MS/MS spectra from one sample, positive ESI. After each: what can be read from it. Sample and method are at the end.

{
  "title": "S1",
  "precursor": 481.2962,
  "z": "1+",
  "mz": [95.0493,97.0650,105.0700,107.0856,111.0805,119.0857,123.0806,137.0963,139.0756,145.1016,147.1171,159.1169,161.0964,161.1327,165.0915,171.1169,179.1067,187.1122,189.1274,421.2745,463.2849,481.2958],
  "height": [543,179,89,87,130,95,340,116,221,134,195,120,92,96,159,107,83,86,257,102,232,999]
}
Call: Composition C30H41O5+; not identified further. Retention time: 3.2 min.
Annotated peaks: 481.2958 precursor | 463.2849 C30H39O4+ (loss of H2O) | 421.2745 C28H37O3+ (loss of C2H4O2) | 189.1274 C13H17O+ | 187.1122 C13H15O+ | 179.1067 C11H15O2+ | 171.1169 C13H15+ | 165.0915 C10H13O2+ | 161.1327 C12H17+ | 161.0964 C11H13O+ | 159.1169 C12H15+ | 147.1171 C11H15+ | 145.1016 C11H13+ | 139.0756 C8H11O2+ | 137.0963 C9H13O+ | 123.0806 C8H11O+ | 119.0857 C9H11+ | 111.0805 C7H11O+ | 107.0856 C8H11+ | 105.0700 C8H9+ | 97.0650 C6H9O+ | 95.0493 C6H7O+

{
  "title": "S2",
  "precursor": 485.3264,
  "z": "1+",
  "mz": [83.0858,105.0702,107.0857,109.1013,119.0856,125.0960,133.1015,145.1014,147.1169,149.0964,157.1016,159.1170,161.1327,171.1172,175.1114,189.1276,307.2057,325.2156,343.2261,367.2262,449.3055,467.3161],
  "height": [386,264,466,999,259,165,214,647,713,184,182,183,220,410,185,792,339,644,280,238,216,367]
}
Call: Composition C30H45O5+; not identified further. Retention time: 3.2 min.
Annotated peaks: 467.3161 C30H43O4+ (loss of H2O) | 449.3055 C30H41O3+ (loss of 2 H2O) | 367.2262 C24H31O3+ (loss of C6H14O2) | 343.2261 C22H31O3+ (loss of C8H14O2) | 325.2156 C22H29O2+ (loss of C8H16O3) | 307.2057 C22H27O+ (loss of C8H18O4) | 189.1276 C13H17O+ | 175.1114 C12H15O+ | 171.1172 C13H15+ | 161.1327 C12H17+ | 159.1170 C12H15+ | 157.1016 C12H13+ | 149.0964 C10H13O+ | 147.1169 C11H15+ | 145.1014 C11H13+ | 133.1015 C10H13+ | 125.0960 C8H13O+ | 119.0856 C9H11+ | 109.1013 C8H13+ | 107.0857 C8H11+ | 105.0702 C8H9+ | 83.0858 C6H11+

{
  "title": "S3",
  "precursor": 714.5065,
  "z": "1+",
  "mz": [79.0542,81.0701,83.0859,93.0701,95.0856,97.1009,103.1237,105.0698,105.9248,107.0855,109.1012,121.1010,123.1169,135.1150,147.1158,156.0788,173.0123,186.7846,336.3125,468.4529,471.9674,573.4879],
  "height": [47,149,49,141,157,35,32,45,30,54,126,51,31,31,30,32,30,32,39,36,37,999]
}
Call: [M+H]+ of PE 34:3, C39H72NO8P (rule-based lipid annotation). Retention time: 3.3 min.
Annotated peaks: 573.4879 C37H65O4+ (loss of C2H8NO4P) | 121.1010 C9H13+ | 109.1012 C8H13+ | 107.0855 C8H11+ | 105.0698 C8H9+ | 95.0856 C7H11+ | 93.0701 C7H9+ | 83.0859 C6H11+ | 81.0701 C6H9+ | 79.0542 C6H7+

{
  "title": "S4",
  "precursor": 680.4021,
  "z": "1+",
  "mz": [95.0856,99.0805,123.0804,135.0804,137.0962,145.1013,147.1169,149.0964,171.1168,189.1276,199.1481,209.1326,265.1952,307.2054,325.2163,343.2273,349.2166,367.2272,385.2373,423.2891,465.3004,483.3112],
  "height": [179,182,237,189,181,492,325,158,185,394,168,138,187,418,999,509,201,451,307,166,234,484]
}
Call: Ion C36H58NO11+, likely [M+NH4]+ of C36H54O11; structure open. Retention time: 3.3 min.
Annotated peaks: 483.3112 C30H43O5+ (loss of C6H15NO6) | 423.2891 C28H39O3+ | 385.2373 C24H33O4+ | 367.2272 C24H31O3+ | 349.2166 C24H29O2+ | 343.2273 C22H31O3+ | 325.2163 C22H29O2+ | 307.2054 C22H27O+ | 265.1952 C20H25+ | 209.1326 C16H17+ | 199.1481 C15H19+ | 189.1276 C13H17O+ | 171.1168 C13H15+ | 149.0964 C10H13O+ | 147.1169 C11H15+ | 145.1013 C11H13+ | 137.0962 C9H13O+ | 135.0804 C9H11O+ | 123.0804 C8H11O+ | 99.0805 C6H11O+ | 95.0856 C7H11+

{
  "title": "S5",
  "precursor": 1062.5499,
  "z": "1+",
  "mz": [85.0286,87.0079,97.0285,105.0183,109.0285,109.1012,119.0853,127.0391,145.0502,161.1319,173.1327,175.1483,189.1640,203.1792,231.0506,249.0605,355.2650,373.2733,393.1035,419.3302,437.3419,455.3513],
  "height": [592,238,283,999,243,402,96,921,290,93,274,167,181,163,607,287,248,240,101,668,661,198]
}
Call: Ion C51H84NO22+, likely [M+NH4]+ of C51H80O22; structure open. Class: Prenol lipids. Retention time: 3.3 min.
Annotated peaks: 455.3513 C30H47O3+ | 437.3419 C30H45O2+ | 419.3302 C30H43O+ | 393.1035 C15H21O12+ | 373.2733 C24H37O3+ | 249.0605 C9H13O8+ | 231.0506 C9H11O7+ | 203.1792 C15H23+ | 189.1640 C14H21+ | 175.1483 C13H19+ | 173.1327 C13H17+ | 161.1319 C12H17+ | 145.0502 C6H9O4+ | 127.0391 C6H7O3+ | 119.0853 C9H11+ | 109.1012 C8H13+ | 109.0285 C6H5O2+ | 105.0183 C3H5O4+ | 97.0285 C5H5O2+ | 87.0079 C3H3O3+ | 85.0286 C4H5O2+

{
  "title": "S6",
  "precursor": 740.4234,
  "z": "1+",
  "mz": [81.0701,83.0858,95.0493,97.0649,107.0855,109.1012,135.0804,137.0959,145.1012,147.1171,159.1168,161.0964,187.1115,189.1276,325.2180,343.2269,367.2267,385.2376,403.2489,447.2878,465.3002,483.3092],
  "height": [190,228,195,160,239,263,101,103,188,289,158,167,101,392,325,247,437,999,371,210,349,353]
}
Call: Ion C38H62NO13+, likely [M+NH4]+ of C38H58O13; structure open. Retention time: 3.3 min.
Possible structures for C38H58O13 [M+NH4]+ (probability): CC(=O)OC(C)(C)C=CC(O)C(C)(O)C1C(O)CC2(C)C3CC=C4C(CC(OC5OC(CO)C(O)C(O)C5O)C(=O)C4(C)C)C3(C)C(=O)CC12C (in silico) 0.14 | none of these 0.86
Annotated peaks: 483.3092 C30H43O5+ | 403.2489 C24H35O5+ | 385.2376 C24H33O4+ | 367.2267 C24H31O3+ | 343.2269 C22H31O3+ | 189.1276 C13H17O+ | 187.1115 C13H15O+ | 161.0964 C11H13O+ | 159.1168 C12H15+ | 147.1171 C11H15+ | 145.1012 C11H13+ | 137.0959 C9H13O+ | 135.0804 C9H11O+ | 109.1012 C8H13+ | 107.0855 C8H11+ | 97.0649 C6H9O+ | 95.0493 C6H7O+ | 83.0858 C6H11+ | 81.0701 C6H9+

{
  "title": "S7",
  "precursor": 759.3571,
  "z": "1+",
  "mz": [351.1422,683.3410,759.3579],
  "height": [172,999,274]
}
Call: Ion C38H56NaO14+, likely [M+Na]+ of C38H56O14; structure open. Class: Steroids and steroid derivatives. Retention time: 3.3 min.
Possible structures for C38H56O14 [M+Na]+ (probability): CC(=O)OC(C)(C)C=CC(=O)C(C)(O)C1C(O)CC2(C)C3CC=C4C(CC(OC5OC(CO)C(O)C(O)C5O)C(=O)C4(C)C)C3(CO)C(=O)CC12C 0.06 | CC(C)(C=CC(=O)C(C)(O)C1C(O)CC2(C)C3CC=C4C(CC(OC5OC(CO)C(O)C(O)C5O)C(=O)C4(C)C)C3(C)C(=O)CC12C)OC(=O)CO (in silico) 0.04 | none of these 0.90
Annotated peaks: 759.3579 precursor | 351.1422 C16H24NaO7+

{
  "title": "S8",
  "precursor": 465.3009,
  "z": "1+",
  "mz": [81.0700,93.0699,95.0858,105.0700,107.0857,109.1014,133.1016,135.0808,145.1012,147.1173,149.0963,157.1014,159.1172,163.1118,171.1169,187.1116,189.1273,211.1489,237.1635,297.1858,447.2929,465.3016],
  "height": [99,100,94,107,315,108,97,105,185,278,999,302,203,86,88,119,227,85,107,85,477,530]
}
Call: Composition C30H41O4+; not identified further. Retention time: 3.3 min.
Annotated peaks: 465.3016 precursor | 297.1858 C20H25O2+ (loss of C10H16O2) | 237.1635 C18H21+ | 211.1489 C16H19+ | 189.1273 C13H17O+ | 187.1116 C13H15O+ | 171.1169 C13H15+ | 163.1118 C11H15O+ | 159.1172 C12H15+ | 157.1014 C12H13+ | 149.0963 C10H13O+ | 147.1173 C11H15+ | 145.1012 C11H13+ | 135.0808 C9H11O+ | 133.1016 C10H13+ | 109.1014 C8H13+ | 107.0857 C8H11+ | 105.0700 C8H9+ | 95.0858 C7H11+ | 93.0699 C7H9+ | 81.0700 C6H9+

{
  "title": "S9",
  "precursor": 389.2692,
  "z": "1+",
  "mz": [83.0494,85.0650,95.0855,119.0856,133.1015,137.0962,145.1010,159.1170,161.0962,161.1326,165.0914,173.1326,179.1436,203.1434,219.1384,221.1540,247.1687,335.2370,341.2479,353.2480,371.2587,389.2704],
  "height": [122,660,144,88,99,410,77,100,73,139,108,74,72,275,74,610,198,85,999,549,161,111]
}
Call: Composition C24H37O4+; not identified further. Retention time: 3.4 min.
Annotated peaks: 389.2704 precursor | 371.2587 C24H35O3+ (loss of H2O) | 353.2480 C24H33O2+ (loss of 2 H2O) | 341.2479 C23H33O2+ (loss of CH4O2) | 335.2370 C24H31O+ (loss of 3 H2O) | 247.1687 C16H23O2+ (loss of C8H14O2) | 221.1540 C14H21O2+ (loss of C10H16O2) | 219.1384 C14H19O2+ (loss of C10H18O2) | 203.1434 C14H19O+ (loss of C10H18O3) | 179.1436 C12H19O+ | 173.1326 C13H17+ | 165.0914 C10H13O2+ | 161.1326 C12H17+ | 161.0962 C11H13O+ | 159.1170 C12H15+ | 145.1010 C11H13+ | 137.0962 C9H13O+ | 133.1015 C10H13+ | 119.0856 C9H11+ | 95.0855 C7H11+ | 85.0650 C5H9O+ | 83.0494 C5H7O+

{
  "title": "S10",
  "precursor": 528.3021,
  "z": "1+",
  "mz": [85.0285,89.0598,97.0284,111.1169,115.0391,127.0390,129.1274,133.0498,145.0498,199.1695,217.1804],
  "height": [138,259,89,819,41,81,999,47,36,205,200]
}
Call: Ion C23H46NO12+, likely [M+NH4]+ of C23H42O12; structure open. Retention time: 3.4 min.
Annotated peaks: 217.1804 C12H25O3+ | 199.1695 C12H23O2+ | 133.0498 C5H9O4+ | 129.1274 C8H17O+ | 127.0390 C6H7O3+ | 115.0391 C5H7O3+ | 111.1169 C8H15+ | 97.0284 C5H5O2+ | 89.0598 C4H9O2+ | 85.0285 C4H5O2+

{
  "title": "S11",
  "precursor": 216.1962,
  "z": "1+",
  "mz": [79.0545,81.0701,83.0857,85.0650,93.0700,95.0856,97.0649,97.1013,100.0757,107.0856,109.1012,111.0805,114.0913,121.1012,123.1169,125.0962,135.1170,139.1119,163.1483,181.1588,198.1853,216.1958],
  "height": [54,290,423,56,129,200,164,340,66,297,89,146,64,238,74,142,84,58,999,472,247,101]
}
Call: Composition C12H26NO2+; not identified further. Retention time: 3.4 min.
Annotated peaks: 216.1958 precursor | 198.1853 C12H24NO+ (loss of H2O) | 181.1588 C12H21O+ (loss of H2O + NH3) | 163.1483 C12H19+ (loss of 2 H2O + NH3) | 139.1119 C9H15O+ (loss of C3H11NO) | 135.1170 C10H15+ (loss of C2H11NO2) | 123.1169 C9H15+ (loss of C3H11NO2) | 121.1012 C9H13+ (loss of C3H13NO2) | 114.0913 C6H12NO+ (loss of C6H14O) | 111.0805 C7H11O+ (loss of C5H15NO) | 109.1012 C8H13+ (loss of C4H13NO2) | 107.0856 C8H11+ (loss of C4H15NO2) | 100.0757 C5H10NO+ (loss of C7H16O) | 97.1013 C7H13+ (loss of C5H13NO2) | 97.0649 C6H9O+ (loss of C6H17NO) | 95.0856 C7H11+ (loss of C5H15NO2) | 93.0700 C7H9+ (loss of C5H17NO2) | 85.0650 C5H9O+ (loss of C7H17NO) | 83.0857 C6H11+ (loss of C6H15NO2) | 81.0701 C6H9+ (loss of C6H17NO2) | 79.0545 C6H7+ (loss of C6H19NO2)

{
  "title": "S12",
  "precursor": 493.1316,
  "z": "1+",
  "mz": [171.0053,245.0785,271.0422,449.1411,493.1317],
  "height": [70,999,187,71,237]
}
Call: Ion C21H26NaO12+, likely [M+Na]+ of C21H26O12; structure open. Retention time: 3.4 min.
Possible structures for C21H26O12 [M+Na]+ (probability): CCCCOC(=O)c1ccccc1C(=O)OC1OC(COC(=O)CC(=O)O)C(O)C(O)C1O (in silico) 0.14 | none of these 0.86
Annotated peaks: 493.1317 precursor | 449.1411 C20H26NaO10+ (loss of CO2) | 271.0422 C9H12NaO8+ | 245.0785 C12H14NaO4+

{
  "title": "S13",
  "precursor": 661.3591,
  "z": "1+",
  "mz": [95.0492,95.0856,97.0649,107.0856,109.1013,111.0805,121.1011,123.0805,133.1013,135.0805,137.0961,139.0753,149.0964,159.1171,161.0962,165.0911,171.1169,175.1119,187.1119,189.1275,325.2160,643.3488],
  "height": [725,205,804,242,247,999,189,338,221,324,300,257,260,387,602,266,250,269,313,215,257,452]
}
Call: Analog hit: 3-Epi-Isocucurbitacin D | CC(C)(O)C=CC(=O)C(C)(O)C1C(O)CC2(C)C3CC=C4C(CC(=O)C(O)C4(C)C)C3(C)C(=O)CC12C | [M+H-H2O]+ | delta +162.0528 | +C6H10O5. That gives C36H53O11+. Reads as a hexose added (glycoside). The formula is firmer than the structure. Retention time: 3.5 min.
Annotated peaks: 643.3488 C36H51O10+ (loss of H2O) | 325.2160 C22H29O2+ | 189.1275 C13H17O+ | 187.1119 C13H15O+ | 175.1119 C12H15O+ | 171.1169 C13H15+ | 165.0911 C10H13O2+ | 161.0962 C11H13O+ | 159.1171 C12H15+ | 149.0964 C10H13O+ | 139.0753 C8H11O2+ | 137.0961 C9H13O+ | 135.0805 C9H11O+ | 133.1013 C10H13+ | 123.0805 C8H11O+ | 121.1011 C9H13+ | 111.0805 C7H11O+ | 109.1013 C8H13+ | 107.0856 C8H11+ | 97.0649 C6H9O+ | 95.0856 C7H11+ | 95.0492 C6H7O+

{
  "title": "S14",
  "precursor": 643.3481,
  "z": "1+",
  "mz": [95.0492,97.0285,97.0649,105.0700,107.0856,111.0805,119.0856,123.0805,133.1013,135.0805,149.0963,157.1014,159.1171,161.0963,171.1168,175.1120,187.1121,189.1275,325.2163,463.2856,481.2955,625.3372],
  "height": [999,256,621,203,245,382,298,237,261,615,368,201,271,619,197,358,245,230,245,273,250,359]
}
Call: Composition C36H51O10+; not identified further. Retention time: 3.5 min.
Annotated peaks: 625.3372 C36H49O9+ (loss of H2O) | 481.2955 C30H41O5+ (loss of C6H10O5) | 463.2856 C30H39O4+ (loss of C6H12O6) | 325.2163 C22H29O2+ | 189.1275 C13H17O+ | 187.1121 C13H15O+ | 175.1120 C12H15O+ | 171.1168 C13H15+ | 161.0963 C11H13O+ | 159.1171 C12H15+ | 157.1014 C12H13+ | 149.0963 C10H13O+ | 135.0805 C9H11O+ | 133.1013 C10H13+ | 123.0805 C8H11O+ | 119.0856 C9H11+ | 111.0805 C7H11O+ | 107.0856 C8H11+ | 105.0700 C8H9+ | 97.0649 C6H9O+ | 97.0285 C5H5O2+ | 95.0492 C6H7O+

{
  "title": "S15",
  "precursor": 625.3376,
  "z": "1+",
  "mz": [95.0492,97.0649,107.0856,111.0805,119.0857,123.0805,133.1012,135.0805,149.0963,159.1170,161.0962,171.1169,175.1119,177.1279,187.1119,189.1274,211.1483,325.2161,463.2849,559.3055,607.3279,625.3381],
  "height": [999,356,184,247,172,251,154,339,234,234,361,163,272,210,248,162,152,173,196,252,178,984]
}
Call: Composition C36H49O9+; not identified further. Retention time: 3.5 min.
Annotated peaks: 625.3381 precursor | 607.3279 C36H47O8+ (loss of H2O) | 559.3055 C35H43O6+ (loss of CH6O3) | 463.2849 C30H39O4+ (loss of C6H10O5) | 325.2161 C22H29O2+ | 211.1483 C16H19+ | 189.1274 C13H17O+ | 187.1119 C13H15O+ | 177.1279 C12H17O+ | 175.1119 C12H15O+ | 171.1169 C13H15+ | 161.0962 C11H13O+ | 159.1170 C12H15+ | 149.0963 C10H13O+ | 135.0805 C9H11O+ | 133.1012 C10H13+ | 123.0805 C8H11O+ | 119.0857 C9H11+ | 111.0805 C7H11O+ | 107.0856 C8H11+ | 97.0649 C6H9O+ | 95.0492 C6H7O+

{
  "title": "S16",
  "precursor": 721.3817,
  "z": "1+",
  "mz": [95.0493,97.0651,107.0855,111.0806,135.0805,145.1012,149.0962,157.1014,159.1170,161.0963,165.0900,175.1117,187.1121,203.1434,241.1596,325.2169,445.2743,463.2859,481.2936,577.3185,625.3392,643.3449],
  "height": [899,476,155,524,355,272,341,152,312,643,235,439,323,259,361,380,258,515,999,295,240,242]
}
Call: Tentative: Cucurbitacin B 2-O-beta-D-glucoside (C38H56O13, [M+H]+), CC(=O)OC(C)(C)C=CC(=O)C(C)(O)C1C(O)CC2(C)C3CC=C4C(CC(OC5OC(CO)C(O)C(O)C5O)C(=O)C4(C)C)C3(C)C(=O)CC12C, or a close isomer. Retention time: 3.5 min.
Annotated peaks: 481.2936 C30H41O5+ | 463.2859 C30H39O4+ | 325.2169 C22H29O2+ | 241.1596 C17H21O+ | 187.1121 C13H15O+ | 175.1117 C12H15O+ | 161.0963 C11H13O+ | 159.1170 C12H15+ | 157.1014 C12H13+ | 149.0962 C10H13O+ | 145.1012 C11H13+ | 135.0805 C9H11O+ | 111.0806 C7H11O+ | 107.0855 C8H11+ | 97.0651 C6H9O+ | 95.0493 C6H7O+

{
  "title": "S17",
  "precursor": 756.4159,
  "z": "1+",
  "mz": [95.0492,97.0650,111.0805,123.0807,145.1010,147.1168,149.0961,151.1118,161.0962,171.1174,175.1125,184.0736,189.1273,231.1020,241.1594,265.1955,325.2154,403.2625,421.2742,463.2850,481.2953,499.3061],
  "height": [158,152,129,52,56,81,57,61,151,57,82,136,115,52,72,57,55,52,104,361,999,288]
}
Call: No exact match. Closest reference: Cucurbitacin B 2-O-beta-D-glucoside, CC(=O)OC(C)(C)C=CC(=O)C(C)(O)C1C(O)CC2(C)C3CC=C4C(CC(OC5OC(CO)C(O)C(O)C5O)C(=O)C4(C)C)C3(C)C(=O)CC12C ([M+NH4]+ 738.4059), shifted by +18.0106 (+H2O). That gives C38H62NO14+. The formula is firmer than the structure. Retention time: 3.5 min.
Annotated peaks: 499.3061 C30H43O6+ | 325.2154 C22H29O2+ | 241.1594 C17H21O+ | 231.1020 C14H15O3+ | 189.1273 C13H17O+ | 175.1125 C12H15O+ | 171.1174 C13H15+ | 161.0962 C11H13O+ | 151.1118 C10H15O+ | 149.0961 C10H13O+ | 147.1168 C11H15+ | 145.1010 C11H13+ | 123.0807 C8H11O+ | 111.0805 C7H11O+ | 97.0650 C6H9O+ | 95.0492 C6H7O+

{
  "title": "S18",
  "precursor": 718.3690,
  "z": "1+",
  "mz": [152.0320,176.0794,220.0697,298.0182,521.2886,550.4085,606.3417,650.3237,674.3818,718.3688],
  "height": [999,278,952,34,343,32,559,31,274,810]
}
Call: Unassigned. Retention time: 3.5 min.

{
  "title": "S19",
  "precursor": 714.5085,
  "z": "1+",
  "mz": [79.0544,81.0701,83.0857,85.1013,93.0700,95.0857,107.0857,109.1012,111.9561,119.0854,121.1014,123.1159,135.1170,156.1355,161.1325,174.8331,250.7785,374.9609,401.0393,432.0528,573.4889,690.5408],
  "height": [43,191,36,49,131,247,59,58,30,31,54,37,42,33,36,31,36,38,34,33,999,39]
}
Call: [M+H]+ of PE 34:3, C39H72NO8P (rule-based lipid annotation). Retention time: 3.6 min.
Annotated peaks: 573.4889 C37H65O4+ (loss of C2H8NO4P) | 135.1170 C10H15+ | 121.1014 C9H13+ | 109.1012 C8H13+ | 107.0857 C8H11+ | 95.0857 C7H11+ | 93.0700 C7H9+ | 85.1013 C6H13+ | 81.0701 C6H9+ | 79.0544 C6H7+

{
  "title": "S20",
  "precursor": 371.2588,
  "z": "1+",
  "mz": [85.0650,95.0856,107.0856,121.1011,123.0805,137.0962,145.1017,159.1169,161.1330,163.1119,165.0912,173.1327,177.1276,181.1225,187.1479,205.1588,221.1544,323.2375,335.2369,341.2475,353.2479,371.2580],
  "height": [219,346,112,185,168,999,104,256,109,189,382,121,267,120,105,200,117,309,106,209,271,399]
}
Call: Composition C24H35O3+; not identified further. Class: Steroids and steroid derivatives. Retention time: 3.6 min.
Annotated peaks: 371.2580 precursor | 353.2479 C24H33O2+ (loss of H2O) | 341.2475 C23H33O2+ (loss of CH2O) | 335.2369 C24H31O+ (loss of 2 H2O) | 323.2375 C23H31O+ (loss of CH4O2) | 221.1544 C14H21O2+ (loss of C10H14O) | 205.1588 C14H21O+ (loss of C10H14O2) | 187.1479 C14H19+ (loss of C10H16O3) | 181.1225 C11H17O2+ (loss of C13H18O) | 177.1276 C12H17O+ (loss of C12H18O2) | 173.1327 C13H17+ (loss of C11H18O3) | 165.0912 C10H13O2+ | 163.1119 C11H15O+ | 161.1330 C12H17+ | 159.1169 C12H15+ | 145.1017 C11H13+ | 137.0962 C9H13O+ | 123.0805 C8H11O+ | 121.1011 C9H13+ | 107.0856 C8H11+ | 95.0856 C7H11+ | 85.0650 C5H9O+

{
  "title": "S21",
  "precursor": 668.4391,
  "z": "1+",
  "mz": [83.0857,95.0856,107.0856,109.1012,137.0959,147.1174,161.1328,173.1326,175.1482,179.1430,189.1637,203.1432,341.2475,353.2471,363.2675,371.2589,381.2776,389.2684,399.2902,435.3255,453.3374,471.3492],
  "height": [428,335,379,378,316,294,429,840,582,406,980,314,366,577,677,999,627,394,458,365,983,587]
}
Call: Composition C36H62NO10+; not identified further. Retention time: 3.7 min.
Annotated peaks: 399.2902 C26H39O3+ | 389.2684 C24H37O4+ | 371.2589 C24H35O3+ | 363.2675 C26H35O+ | 353.2471 C24H33O2+ | 341.2475 C23H33O2+ | 203.1432 C14H19O+ | 189.1637 C14H21+ | 179.1430 C12H19O+ | 175.1482 C13H19+ | 173.1326 C13H17+ | 161.1328 C12H17+ | 147.1174 C11H15+ | 137.0959 C9H13O+ | 109.1012 C8H13+ | 107.0856 C8H11+ | 95.0856 C7H11+ | 83.0857 C6H11+

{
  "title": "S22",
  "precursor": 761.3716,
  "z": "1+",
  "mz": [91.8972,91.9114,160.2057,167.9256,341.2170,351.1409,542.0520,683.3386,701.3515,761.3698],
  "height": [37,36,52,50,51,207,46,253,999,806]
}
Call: Ion C38H58NaO14+, likely [M+Na]+ of C38H58O14; structure open. Class: Steroids and steroid derivatives. Retention time: 3.7 min.
Possible structures for C38H58O14 [M+Na]+ (probability): CC(=O)OC(C)(C)C=CC(=O)C(C)(O)C1C(O)CC2(C)C3C(O)C=C4C(CC(OC5OC(CO)C(O)C(O)C5O)C(O)C4(C)C)C3(C)C(=O)CC12C (in silico) 0.10 | none of these 0.90
Annotated peaks: 761.3698 precursor | 701.3515 C36H54NaO12+ (loss of C2H4O2) | 683.3386 C36H52NaO11+ (loss of C2H6O3) | 351.1409 C16H24NaO7+ | 341.2170 C15H33O8+

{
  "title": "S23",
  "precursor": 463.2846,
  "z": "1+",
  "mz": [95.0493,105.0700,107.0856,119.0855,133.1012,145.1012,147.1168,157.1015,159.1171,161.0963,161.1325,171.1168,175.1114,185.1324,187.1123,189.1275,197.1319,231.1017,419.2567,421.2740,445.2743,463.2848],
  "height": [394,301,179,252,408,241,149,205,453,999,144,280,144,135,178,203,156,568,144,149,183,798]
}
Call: Composition C30H39O4+; not identified further. Retention time: 3.7 min.
Annotated peaks: 463.2848 precursor | 445.2743 C30H37O3+ (loss of H2O) | 421.2740 C28H37O3+ (loss of C2H2O) | 419.2567 C28H35O3+ (loss of C2H4O) | 231.1017 C14H15O3+ | 197.1319 C15H17+ | 189.1275 C13H17O+ | 187.1123 C13H15O+ | 185.1324 C14H17+ | 175.1114 C12H15O+ | 171.1168 C13H15+ | 161.1325 C12H17+ | 161.0963 C11H13O+ | 159.1171 C12H15+ | 157.1015 C12H13+ | 147.1168 C11H15+ | 145.1012 C11H13+ | 133.1012 C10H13+ | 119.0855 C9H11+ | 107.0856 C8H11+ | 105.0700 C8H9+ | 95.0493 C6H7O+

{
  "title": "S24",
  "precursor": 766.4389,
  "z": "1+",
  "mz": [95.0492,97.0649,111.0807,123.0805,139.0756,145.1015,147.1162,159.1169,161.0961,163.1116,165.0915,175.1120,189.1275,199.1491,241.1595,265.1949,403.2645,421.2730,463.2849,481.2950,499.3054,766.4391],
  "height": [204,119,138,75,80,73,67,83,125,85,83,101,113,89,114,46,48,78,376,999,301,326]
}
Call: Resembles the [M+NH4]+ spectrum of Cucurbitacin B 2-O-beta-D-glucoside (CC(=O)OC(C)(C)C=CC(=O)C(C)(O)C1C(O)CC2(C)C3CC=C4C(CC(OC5OC(CO)C(O)C(O)C5O)C(=O)C4(C)C)C3(C)C(=O)CC12C, m/z 738.4059); the precursor differs by +C2H4. Formula C40H60O13, [M+NH4]+. The scaffold is a hypothesis. Retention time: 3.7 min.
Annotated peaks: 766.4391 precursor | 499.3054 C30H43O6+ | 481.2950 C30H41O5+ | 421.2730 C28H37O3+ | 241.1595 C17H21O+ | 199.1491 C15H19+ | 189.1275 C13H17O+ | 175.1120 C12H15O+ | 163.1116 C11H15O+ | 161.0961 C11H13O+ | 159.1169 C12H15+ | 147.1162 C11H15+ | 145.1015 C11H13+ | 139.0756 C8H11O2+ | 123.0805 C8H11O+ | 111.0807 C7H11O+ | 97.0649 C6H9O+ | 95.0492 C6H7O+

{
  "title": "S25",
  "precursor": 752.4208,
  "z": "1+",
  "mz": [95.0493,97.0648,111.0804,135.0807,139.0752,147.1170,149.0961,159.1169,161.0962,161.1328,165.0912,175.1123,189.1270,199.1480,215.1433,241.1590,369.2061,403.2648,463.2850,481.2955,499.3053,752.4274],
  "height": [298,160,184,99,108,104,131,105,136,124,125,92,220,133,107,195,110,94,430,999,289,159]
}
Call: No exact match. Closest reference: Cucurbitacin B 2-O-beta-D-glucoside, CC(=O)OC(C)(C)C=CC(=O)C(C)(O)C1C(O)CC2(C)C3CC=C4C(CC(OC5OC(CO)C(O)C(O)C5O)C(=O)C4(C)C)C3(C)C(=O)CC12C ([M+NH4]+ 738.4059), shifted by +14.0157 (+CH2). That gives C39H58O13 ([M+NH4]+). The link is tentative. Retention time: 3.7 min.
Annotated peaks: 752.4274 precursor | 499.3053 C30H43O6+ | 481.2955 C30H41O5+ | 241.1590 C17H21O+ | 199.1480 C15H19+ | 189.1270 C13H17O+ | 175.1123 C12H15O+ | 161.1328 C12H17+ | 161.0962 C11H13O+ | 159.1169 C12H15+ | 149.0961 C10H13O+ | 147.1170 C11H15+ | 139.0752 C8H11O2+ | 135.0807 C9H11O+ | 111.0804 C7H11O+ | 97.0648 C6H9O+ | 95.0493 C6H7O+

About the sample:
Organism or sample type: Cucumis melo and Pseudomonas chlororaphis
Instrument: Q Exactive
Preparation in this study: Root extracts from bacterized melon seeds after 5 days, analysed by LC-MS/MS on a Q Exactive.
Run details: treatment: Pseudomonas chlororaphis 1606; setting: root position: inicio; material: seed root; time: 5 days
Data set: Bacterized roots 3
Tags: bacterial interactions
